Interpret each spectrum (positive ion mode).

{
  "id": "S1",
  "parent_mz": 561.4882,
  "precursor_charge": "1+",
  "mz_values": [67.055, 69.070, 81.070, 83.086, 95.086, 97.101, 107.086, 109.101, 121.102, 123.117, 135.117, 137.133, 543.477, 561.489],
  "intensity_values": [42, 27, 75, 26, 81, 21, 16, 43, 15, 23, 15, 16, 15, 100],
  "ann": ["C5H7+", "C5H9+", "C6H9+", "C6H11+", "C7H11+", "C7H13+", "C8H11+", "C8H13+", "C9H13+", "C9H15+", "C10H15+", "C10H17+", "C36H63O3+ (loss of H2O)", "C36H65O4+ (precursor)"]
}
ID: Composition C36H65O4+; not identified further. Elutes at 479 s.

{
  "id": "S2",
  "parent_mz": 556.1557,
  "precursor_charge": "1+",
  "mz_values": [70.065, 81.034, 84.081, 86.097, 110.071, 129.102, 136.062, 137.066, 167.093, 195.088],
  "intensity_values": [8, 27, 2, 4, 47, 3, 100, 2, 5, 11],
  "ann": ["C4H8N+", "C5H5O+", "", "C5H12N+", "C5H8N3+", "", "C5H6N5+", "", "C7H11N4O+", ""]
}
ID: Composition C20H27N7O10P+; not identified further. Elutes at 34 s.

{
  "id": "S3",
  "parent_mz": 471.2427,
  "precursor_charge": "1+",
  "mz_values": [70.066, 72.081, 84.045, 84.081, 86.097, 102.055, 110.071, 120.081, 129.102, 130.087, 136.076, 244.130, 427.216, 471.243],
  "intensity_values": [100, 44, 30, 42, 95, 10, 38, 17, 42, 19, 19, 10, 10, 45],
  "ann": ["C4H8N+", "C4H10N+", "C4H6NO+", "C5H10N+", "C5H12N+", "C4H8NO2+", "C5H8N3+", "C8H10N+", "C6H13N2O+", "C6H12NO2+", "C8H10NO+", "", "C17H32N4NaO7+ (loss of C2H4O)", "C19H36N4NaO8+ (precursor)"]
}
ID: Composition C19H36N4NaO8+; not identified further. Another ion of the same compound would help confirm this. Elutes at 127 s.

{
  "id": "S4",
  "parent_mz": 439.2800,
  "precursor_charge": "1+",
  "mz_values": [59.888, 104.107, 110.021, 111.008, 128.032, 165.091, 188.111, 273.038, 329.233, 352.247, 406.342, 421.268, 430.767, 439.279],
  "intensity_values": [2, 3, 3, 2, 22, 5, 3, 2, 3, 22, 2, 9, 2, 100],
  "ann": ["", "C5H14NO+", "C3H5NNaO2+", "C5H3O3+", "C3H7NNaO3+", "C10H13O2+", "", "", "C18H33O5+", "C18H35NNaO4+ (loss of C3H5NO2)", "", "C21H38N2NaO5+ (loss of H2O)", "", "C21H40N2NaO6+ (precursor)"]
}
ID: Ion C21H40N2NaO6+, likely [M+Na]+ of C21H40N2O6; structure open. Class: Carboxylic acids and derivatives. Elutes at 363 s.
Possible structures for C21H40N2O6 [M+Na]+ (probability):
CCCCCCCCCCCCCC(O)CC(=O)NCC(=O)NC(CO)C(=O)O (in silico): 7%
CC(C)CCCCCCCCCCC(O)CC(=O)NCC(=O)NC(CO)C(=O)O (in silico): 5%
not listed: 88%

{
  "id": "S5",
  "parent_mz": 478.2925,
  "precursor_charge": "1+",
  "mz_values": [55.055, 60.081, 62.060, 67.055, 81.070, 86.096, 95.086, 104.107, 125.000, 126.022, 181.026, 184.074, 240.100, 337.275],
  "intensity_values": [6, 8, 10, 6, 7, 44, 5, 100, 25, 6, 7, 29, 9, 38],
  "ann": ["C4H7+", "C3H10N+", "C2H8NO+", "C5H7+", "C6H9+", "C5H12N+", "C7H11+", "C5H14NO+", "C2H6O4P+", "", "C5H10O5P+", "C5H15NO4P+", "C8H19NO5P+", "C21H37O3+"]
}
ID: Composition C23H45NO7P+; not identified further. Class: Glycerophospholipids. Elutes at 360 s.

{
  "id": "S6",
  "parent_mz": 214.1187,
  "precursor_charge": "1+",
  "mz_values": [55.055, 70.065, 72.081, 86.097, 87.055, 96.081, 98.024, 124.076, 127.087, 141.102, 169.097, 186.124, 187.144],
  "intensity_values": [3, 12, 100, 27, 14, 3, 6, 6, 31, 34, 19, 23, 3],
  "ann": ["", "C4H8N+", "C4H10N+", "C5H12N+", "C3H7N2O+", "", "C4H4NO2+", "C7H10NO+ (loss of C2H6N2O2)", "C6H11N2O+ (loss of C3H5NO2)", "C7H13N2O+ (loss of C2H3NO2)", "C8H13N2O2+ (loss of CH3NO)", "C8H16N3O2+ (loss of CO)", ""]
}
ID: Composition C9H16N3O3+; not identified further. Class: Carboxylic acids and derivatives. Elutes at 124 s.
Possible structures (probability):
Asn-Val, CC(C)C(NC(=O)C(N)CC(N)=O)C(=O)O as [M+H-H2O]+: 14%
2-[(2S,5S)-3,6-dioxo-5-propan-2-ylpiperazin-2-yl]acetamide, CC(C)C1NC(=O)C(CC(N)=O)NC1=O as [M+H]+ (in silico): 7%
not listed: 79%

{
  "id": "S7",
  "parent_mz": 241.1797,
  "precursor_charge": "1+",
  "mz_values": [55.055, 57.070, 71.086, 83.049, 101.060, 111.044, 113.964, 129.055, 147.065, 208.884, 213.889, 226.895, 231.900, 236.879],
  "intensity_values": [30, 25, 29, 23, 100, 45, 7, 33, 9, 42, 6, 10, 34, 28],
  "ann": ["C4H7+", "C4H9+", "C5H11+", "C5H7O+", "C5H9O2+", "C6H7O2+", "", "C6H9O3+", "", "", "", "", "", ""]
}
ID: Composition C14H25O3+; not identified further. Another ion of the same compound would help confirm this. Elutes at 541 s.

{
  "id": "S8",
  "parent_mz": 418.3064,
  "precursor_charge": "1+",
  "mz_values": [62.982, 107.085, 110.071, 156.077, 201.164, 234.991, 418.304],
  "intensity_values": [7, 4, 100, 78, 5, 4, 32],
  "ann": ["", "C8H11+", "C5H8N3+", "C6H10N3O2+", "C15H21+", "", "C24H40N3O3+ (precursor)"]
}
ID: Ion C24H40N3O3+, likely [M+H]+ of C24H39N3O3; structure open. Elutes at 343 s.

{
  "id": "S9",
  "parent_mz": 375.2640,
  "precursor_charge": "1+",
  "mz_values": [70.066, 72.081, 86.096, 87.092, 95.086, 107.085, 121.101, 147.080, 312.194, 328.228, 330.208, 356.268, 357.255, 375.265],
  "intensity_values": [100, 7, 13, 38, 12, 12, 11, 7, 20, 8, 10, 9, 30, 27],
  "ann": ["C4H8N+", "C4H10N+", "C5H12N+", "C4H11N2+", "C7H11+", "C8H11+", "C9H13+", "C10H11O+", "", "C21H30NO2+ (loss of CH5NO)", "C20H28NO3+ (loss of C2H7N)", "", "C22H33N2O2+ (loss of H2O)", "C22H35N2O3+ (precursor)"]
}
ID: Composition C22H35N2O3+; not identified further. Elutes at 250 s.

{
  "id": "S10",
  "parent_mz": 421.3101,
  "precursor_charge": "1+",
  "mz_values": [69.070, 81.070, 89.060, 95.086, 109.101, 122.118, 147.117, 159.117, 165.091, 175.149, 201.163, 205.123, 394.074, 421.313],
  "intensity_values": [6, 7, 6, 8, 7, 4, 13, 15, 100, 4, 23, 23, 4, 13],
  "ann": ["C5H9+", "C6H9+", "", "C7H11+", "C8H13+", "", "C11H15+", "C12H15+", "C10H13O2+", "", "C15H21+", "C13H17O2+", "", "C29H41O2+ (precursor)"]
}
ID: Composition C29H41O2+; not identified further. Elutes at 442 s.
Possible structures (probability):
CC(C)=CCCC(C)=CC=CC(C)=CC=CC1(C)CCc2c(C)c(O)c(C)c(C)c2O1 as [M+H]+: 15%
COc1cc(C)c(OC)c(CC=C(C)CC(O)C=C(C)CCC=C(C)C(O)CC=C(C)C)c1 as [M+H-2H2O]+ (in silico): 8%
not listed: 77%

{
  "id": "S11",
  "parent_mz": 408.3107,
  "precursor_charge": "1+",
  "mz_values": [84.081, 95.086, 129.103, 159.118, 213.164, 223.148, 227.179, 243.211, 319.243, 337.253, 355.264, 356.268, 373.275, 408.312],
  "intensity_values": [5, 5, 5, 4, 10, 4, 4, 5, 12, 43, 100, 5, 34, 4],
  "ann": ["", "C7H11+", "", "", "C16H21+", "C17H19+", "", "C18H27+", "C24H31+ (loss of H11NO4)", "C24H33O+ (loss of H9NO3)", "C24H35O2+ (loss of 2 H2O + NH3)", "", "C24H37O3+ (loss of H2O + NH3)", "C24H42NO4+ (precursor)"]
}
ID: Composition C24H42NO4+; not identified further. Class: Steroids and steroid derivatives. Elutes at 348 s.

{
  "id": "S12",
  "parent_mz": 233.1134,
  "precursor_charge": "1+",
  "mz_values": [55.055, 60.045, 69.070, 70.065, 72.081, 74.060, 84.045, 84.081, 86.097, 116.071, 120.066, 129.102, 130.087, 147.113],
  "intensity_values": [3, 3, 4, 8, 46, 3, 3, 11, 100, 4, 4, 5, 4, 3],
  "ann": ["", "", "", "C4H8N+", "C4H10N+", "", "", "C5H10N+", "C5H12N+", "", "C4H10NO3+", "C6H13N2O+", "", ""]
}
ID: Ion C9H17N2O5+, likely [M+H]+ of C9H16N2O5; structure open. Class: Carboxylic acids and derivatives. Elutes at 19 s.

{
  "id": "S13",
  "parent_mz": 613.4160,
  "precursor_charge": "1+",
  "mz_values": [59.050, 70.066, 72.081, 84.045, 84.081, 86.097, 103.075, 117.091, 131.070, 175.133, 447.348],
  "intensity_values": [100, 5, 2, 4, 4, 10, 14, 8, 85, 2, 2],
  "ann": ["C3H7O+", "", "", "", "", "", "C5H11O2+", "C6H13O2+", "C6H11O3+", "", ""]
}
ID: Composition C30H61O12+; not identified further. Another ion of the same compound would help confirm this. Elutes at 315 s.

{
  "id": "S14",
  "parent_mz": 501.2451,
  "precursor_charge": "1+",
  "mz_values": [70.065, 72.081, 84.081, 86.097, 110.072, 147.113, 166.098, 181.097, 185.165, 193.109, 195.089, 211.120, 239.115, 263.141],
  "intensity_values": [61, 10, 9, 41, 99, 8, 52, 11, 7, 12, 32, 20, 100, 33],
  "ann": ["C4H8N+", "C4H10N+", "C5H10N+", "C5H12N+", "C5H8N3+", "C6H15N2O2+", "C8H12N3O+", "C9H13N2O2+", "C10H21N2O+", "C9H13N4O+", "C8H11N4O2+", "C11H17NO3+•", "C10H15N4O3+", ""]
}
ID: Ion C24H33N6O6+, likely [M+H]+ of C24H32N6O6; structure open. Elutes at 104 s.
Possible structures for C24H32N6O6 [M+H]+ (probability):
CC(O)C(NC(=O)C(N)Cc1cnc[nH]1)C(=O)N1CCCC1C(=O)NC(Cc1ccccc1)C(=O)O (in silico): 21%
not listed: 79%

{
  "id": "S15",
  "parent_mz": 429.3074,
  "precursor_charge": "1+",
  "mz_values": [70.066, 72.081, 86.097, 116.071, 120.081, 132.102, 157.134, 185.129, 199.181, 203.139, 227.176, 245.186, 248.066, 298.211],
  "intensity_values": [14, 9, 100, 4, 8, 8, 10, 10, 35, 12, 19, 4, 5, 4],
  "ann": ["C4H8N+", "C4H10N+", "C5H12N+", "C5H10NO2+", "C8H10N+", "", "C8H17N2O+", "C9H17N2O2+", "C11H23N2O+", "C9H19N2O3+", "C12H23N2O2+", "", "", ""]
}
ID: Level 3: related to the [M+H]+ ion of isoleucylisoleucyllysine, CCC(C)C(N)C(=O)NC(C(=O)NC(CCCCN)C(=O)O)C(C)CC, with +C3H4O (+56.0262 Da). That gives C21H40N4O5 ([M+H]+). The scaffold is a hypothesis. Elutes at 194 s.

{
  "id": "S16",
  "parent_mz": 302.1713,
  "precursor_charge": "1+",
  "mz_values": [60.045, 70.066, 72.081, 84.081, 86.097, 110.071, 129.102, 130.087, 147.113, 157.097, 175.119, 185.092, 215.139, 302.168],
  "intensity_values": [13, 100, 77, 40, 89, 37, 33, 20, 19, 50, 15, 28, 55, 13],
  "ann": ["C2H6NO+", "C4H8N+", "C4H10N+", "C5H10N+", "C5H12N+", "C5H8N3+", "C6H13N2O+", "C6H12NO2+", "C6H15N2O2+", "C7H13N2O2+", "", "C8H13N2O3+", "C10H19N2O3+ (loss of C3H5NO2)", ""]
}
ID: Ion C13H24N3O5+, likely [M+H]+ of C13H23N3O5; structure open. Elutes at 29 s.

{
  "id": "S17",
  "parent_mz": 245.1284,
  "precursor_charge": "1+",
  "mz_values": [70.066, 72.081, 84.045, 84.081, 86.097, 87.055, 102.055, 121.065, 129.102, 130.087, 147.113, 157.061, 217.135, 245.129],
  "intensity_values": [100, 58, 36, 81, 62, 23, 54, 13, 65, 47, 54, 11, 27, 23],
  "ann": ["C4H8N+", "C4H10N+", "C4H6NO+", "C5H10N+", "C5H12N+", "C3H7N2O+", "C4H8NO2+", "C8H9O+", "C6H13N2O+", "C6H12NO2+", "", "", "", "C14H17N2O2+ (precursor)"]
}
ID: Composition C14H17N2O2+; not identified further. Elutes at 45 s.

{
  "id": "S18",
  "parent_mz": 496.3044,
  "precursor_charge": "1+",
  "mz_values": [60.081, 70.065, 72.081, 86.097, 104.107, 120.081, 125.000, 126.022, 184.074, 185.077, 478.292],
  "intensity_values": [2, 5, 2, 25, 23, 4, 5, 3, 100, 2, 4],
  "ann": ["", "C4H8N+", "", "C5H12N+", "C5H14NO+", "C8H10N+", "C2H6O4P+", "", "C5H15NO4P+", "", "C23H45NO7P+ (loss of H2O)"]
}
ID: Lipid PC 15:0 (C23H46NO8P, [M+H]+); chains and positions are not fixed. Elutes at 225 s.

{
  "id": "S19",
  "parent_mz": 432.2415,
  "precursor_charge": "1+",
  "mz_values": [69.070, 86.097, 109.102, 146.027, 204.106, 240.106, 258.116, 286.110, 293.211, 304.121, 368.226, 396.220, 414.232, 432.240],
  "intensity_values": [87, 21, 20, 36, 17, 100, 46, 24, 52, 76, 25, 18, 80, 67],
  "ann": ["C5H9+", "C5H12N+", "C8H13+", "C5H8NO2S+", "C9H18NO2S+", "C12H18NO2S+", "C12H20NO3S+", "C13H20NO4S+", "C18H29O3+", "C13H22NO5S+", "C20H34NO3S+ (loss of CH2O2 + H2O)", "C21H34NO4S+ (loss of 2 H2O)", "C21H36NO5S+ (loss of H2O)", "C21H38NO6S+ (precursor)"]
}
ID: Tentative composition C21H38NO6S+. Elutes at 245 s.

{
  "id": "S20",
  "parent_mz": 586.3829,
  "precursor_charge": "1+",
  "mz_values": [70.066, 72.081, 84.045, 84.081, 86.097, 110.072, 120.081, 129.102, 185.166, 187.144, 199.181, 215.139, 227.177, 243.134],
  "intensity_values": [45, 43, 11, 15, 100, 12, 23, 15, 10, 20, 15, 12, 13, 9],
  "ann": ["C4H8N+", "C4H10N+", "C4H6NO+", "C5H10N+", "C5H12N+", "C5H8N3+", "C8H10N+", "C6H13N2O+", "C10H21N2O+", "C9H19N2O2+", "C11H23N2O+", "C10H19N2O3+", "C12H23N2O2+", "C11H19N2O4+"]
}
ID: Composition C28H52N5O8+; not identified further. Elutes at 211 s.

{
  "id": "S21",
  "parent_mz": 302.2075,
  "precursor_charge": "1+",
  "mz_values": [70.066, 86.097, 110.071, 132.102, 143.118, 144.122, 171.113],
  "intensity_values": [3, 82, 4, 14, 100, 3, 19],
  "ann": ["C4H8N+", "C5H12N+", "", "C6H14NO2+", "C7H15N2O+", "", ""]
}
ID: Level 3: related to the [M+H]+ ion of ValylIsoleucine, CCC(C)C(NC(=O)C(N)C(C)C)C(=O)O, with +C3H5NO (+71.0371 Da). That gives C14H27N3O4 ([M+H]+). The scaffold is a hypothesis. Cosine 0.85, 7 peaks. Elutes at 164 s.

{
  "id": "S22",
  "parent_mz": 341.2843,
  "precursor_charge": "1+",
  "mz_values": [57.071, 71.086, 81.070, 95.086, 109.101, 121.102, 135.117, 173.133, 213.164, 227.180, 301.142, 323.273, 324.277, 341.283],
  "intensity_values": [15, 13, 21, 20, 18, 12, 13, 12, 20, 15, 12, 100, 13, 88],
  "ann": ["C4H9+", "C5H11+", "C6H9+", "C7H11+", "C8H13+", "C9H13+", "C10H15+", "C13H17+", "C16H21+", "C17H23+", "", "C24H35+ (loss of H2O)", "", "C24H37O+ (precursor)"]
}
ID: Composition C24H37O+; not identified further. Class: Steroids and steroid derivatives. Elutes at 404 s.

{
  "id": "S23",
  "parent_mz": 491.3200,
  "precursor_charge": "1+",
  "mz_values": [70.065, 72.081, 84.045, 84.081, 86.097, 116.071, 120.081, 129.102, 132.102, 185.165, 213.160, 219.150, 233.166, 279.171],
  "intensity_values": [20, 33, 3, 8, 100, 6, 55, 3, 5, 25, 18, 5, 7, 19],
  "ann": ["C4H8N+", "C4H10N+", "", "C5H10N+", "C5H12N+", "C5H10NO2+", "C8H10N+", "", "C6H14NO2+", "C10H21N2O+", "C11H21N2O2+", "C13H19N2O+", "C14H21N2O+", "C15H23N2O3+"]
}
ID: Ion C26H43N4O5+, likely [M+H]+ of C26H42N4O5; structure open. Class: Polypeptides. Elutes at 217 s.

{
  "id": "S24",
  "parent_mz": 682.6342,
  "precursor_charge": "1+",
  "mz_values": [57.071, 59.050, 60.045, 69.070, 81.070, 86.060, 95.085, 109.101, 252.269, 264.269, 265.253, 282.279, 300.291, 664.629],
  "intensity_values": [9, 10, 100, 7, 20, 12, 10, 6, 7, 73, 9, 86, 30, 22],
  "ann": ["C4H9+", "C3H7O+", "C2H6NO+", "C5H9+", "C6H9+", "C4H8NO+", "C7H11+", "C8H13+", "C17H34N+", "C18H34N+", "C18H33O+", "C18H36NO+", "C18H38NO2+", ""]
}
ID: Ion C42H84NO5+, likely [M+H]+ of C42H83NO5; structure open. Class: Sphingolipids. Elutes at 578 s.

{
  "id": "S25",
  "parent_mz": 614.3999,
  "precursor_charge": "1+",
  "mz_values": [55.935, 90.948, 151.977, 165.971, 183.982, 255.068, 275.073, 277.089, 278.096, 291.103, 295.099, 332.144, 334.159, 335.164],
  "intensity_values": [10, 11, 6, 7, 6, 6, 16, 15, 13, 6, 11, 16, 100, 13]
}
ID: No annotation. Elutes at 474 s.

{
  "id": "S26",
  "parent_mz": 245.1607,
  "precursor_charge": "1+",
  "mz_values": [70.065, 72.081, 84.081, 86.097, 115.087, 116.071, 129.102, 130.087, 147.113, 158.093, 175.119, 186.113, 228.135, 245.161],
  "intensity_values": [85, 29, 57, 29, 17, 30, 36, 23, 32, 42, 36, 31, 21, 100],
  "ann": ["C4H8N+", "C4H10N+", "C5H10N+", "C5H12N+", "C5H11N2O+", "C5H10NO2+", "C6H13N2O+", "C6H12NO2+", "C6H15N2O2+ (loss of C4H6N2O)", "C6H12N3O2+ (loss of C4H9NO)", "C6H15N4O2+ (loss of C4H6O)", "C9H16NO3+ (loss of CH5N3)", "C10H18N3O3+ (loss of NH3)", "C10H21N4O3+ (precursor)"]
}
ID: Ion C10H21N4O3+, likely [M+H]+ of C10H20N4O3; structure open. Class: Carboxylic acids and derivatives. Elutes at 25 s.
Possible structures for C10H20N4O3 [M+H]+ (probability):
C4:0 N-Acyl Arginine, CCCC(=O)NC(CCCNC(=N)N)C(=O)O (in silico): 7%
CC(C)C(=O)NC(CCCNC(=N)N)C(=O)O (in silico): 4%
not listed: 89%

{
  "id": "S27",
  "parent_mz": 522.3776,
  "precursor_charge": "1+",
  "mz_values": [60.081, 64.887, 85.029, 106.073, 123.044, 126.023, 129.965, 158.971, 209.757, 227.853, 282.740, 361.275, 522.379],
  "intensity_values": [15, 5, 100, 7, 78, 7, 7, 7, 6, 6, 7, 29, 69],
  "ann": ["C3H10N+", "", "C4H5O2+", "", "C7H7O2+", "", "", "", "", "", "", "C23H37O3+", "C30H52NO6+ (precursor)"]
}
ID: Ion C30H52NO6+, likely [M+H]+ of C30H51NO6; structure open. Elutes at 342 s.
Possible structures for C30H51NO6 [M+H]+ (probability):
C[N+](C)(C)CC(CC(=O)[O-])OC(=O)CCCCCCCCCCCCCCCCc1cc(O)cc(O)c1 (in silico): 18%
CC(CCCCCCCCCCCCCCc1cc(O)cc(O)c1)C(=O)OC(CC(=O)[O-])C[N+](C)(C)C (in silico): 3%
not listed: 79%

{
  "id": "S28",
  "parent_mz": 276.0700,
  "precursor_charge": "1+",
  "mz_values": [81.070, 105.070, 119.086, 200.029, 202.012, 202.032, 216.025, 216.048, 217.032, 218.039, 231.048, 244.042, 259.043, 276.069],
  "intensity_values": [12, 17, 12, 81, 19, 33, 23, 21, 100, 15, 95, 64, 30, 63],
  "ann": ["C6H9+", "C8H9+", "C9H11+", "C12H8OS+•", "", "C11H8NOS+ (loss of C3H6O2)", "C12H8O2S+•", "C12H10NOS+ (loss of C2H4O2)", "C12H9O2S+ (loss of C2H5NO)", "C12H10O2S+•", "C13H11O2S+ (loss of CH3NO)", "C13H10NO2S+ (loss of CH4O)", "C14H11O3S+ (loss of NH3)", "C14H14NO3S+ (precursor)"]
}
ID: Composition C14H14NO3S+; not identified further. Elutes at 252 s.

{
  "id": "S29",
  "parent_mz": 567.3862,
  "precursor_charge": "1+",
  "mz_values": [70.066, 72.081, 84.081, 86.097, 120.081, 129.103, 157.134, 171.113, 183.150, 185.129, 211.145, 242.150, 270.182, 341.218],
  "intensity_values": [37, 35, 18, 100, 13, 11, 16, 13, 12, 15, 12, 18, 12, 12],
  "ann": ["C4H8N+", "C4H10N+", "C5H10N+", "C5H12N+", "C8H10N+", "C6H13N2O+", "C8H17N2O+", "C8H15N2O2+", "C10H19N2O+", "C9H17N2O2+", "C11H19N2O2+", "C11H20N3O3+", "C13H24N3O3+", "C16H29N4O4+"]
}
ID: Composition C28H51N6O6+; not identified further. Another ion of the same compound would help confirm this. Elutes at 226 s.

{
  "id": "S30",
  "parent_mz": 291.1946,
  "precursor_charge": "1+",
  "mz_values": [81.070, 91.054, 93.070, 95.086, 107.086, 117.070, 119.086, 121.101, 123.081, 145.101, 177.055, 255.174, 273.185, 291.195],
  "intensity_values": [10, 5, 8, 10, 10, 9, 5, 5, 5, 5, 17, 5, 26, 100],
  "ann": ["C6H9+", "C7H7+", "C7H9+", "C7H11+", "C8H11+", "C9H9+", "C9H11+", "C9H13+", "C8H11O+", "C11H13+", "C10H9O3+", "C18H23O+ (loss of 2 H2O)", "C18H25O2+ (loss of H2O)", "C18H27O3+ (precursor)"]
}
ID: Composition C18H27O3+; not identified further. Elutes at 246 s.

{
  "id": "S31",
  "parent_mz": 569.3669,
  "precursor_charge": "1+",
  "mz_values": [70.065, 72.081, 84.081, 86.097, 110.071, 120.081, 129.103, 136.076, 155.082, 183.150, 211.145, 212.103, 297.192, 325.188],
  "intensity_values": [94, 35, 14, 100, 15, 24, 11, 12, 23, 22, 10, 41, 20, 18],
  "ann": ["C4H8N+", "C4H10N+", "C5H10N+", "C5H12N+", "C5H8N3+", "C8H10N+", "C6H13N2O+", "C8H10NO+", "C7H11N2O2+", "C10H19N2O+", "C11H19N2O2+", "C9H14N3O3+", "", "C15H25N4O4+"]
}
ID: Ion C27H49N6O7+, likely [M+H]+ of C27H48N6O7; structure open. Class: Polypeptides. Elutes at 207 s.

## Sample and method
Species: Mus musculus
Acquired on: Q Exactive
Study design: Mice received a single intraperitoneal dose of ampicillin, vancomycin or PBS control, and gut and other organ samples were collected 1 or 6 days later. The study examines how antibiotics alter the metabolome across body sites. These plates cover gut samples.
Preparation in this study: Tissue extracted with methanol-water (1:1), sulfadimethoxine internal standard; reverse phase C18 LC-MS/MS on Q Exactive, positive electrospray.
Extract: methanol-water (1:1)
Material: caecum
Method: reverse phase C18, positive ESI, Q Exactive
Project: ABX 3D Mouse Plates 1-16
Tags: 3DMouse
MassIVE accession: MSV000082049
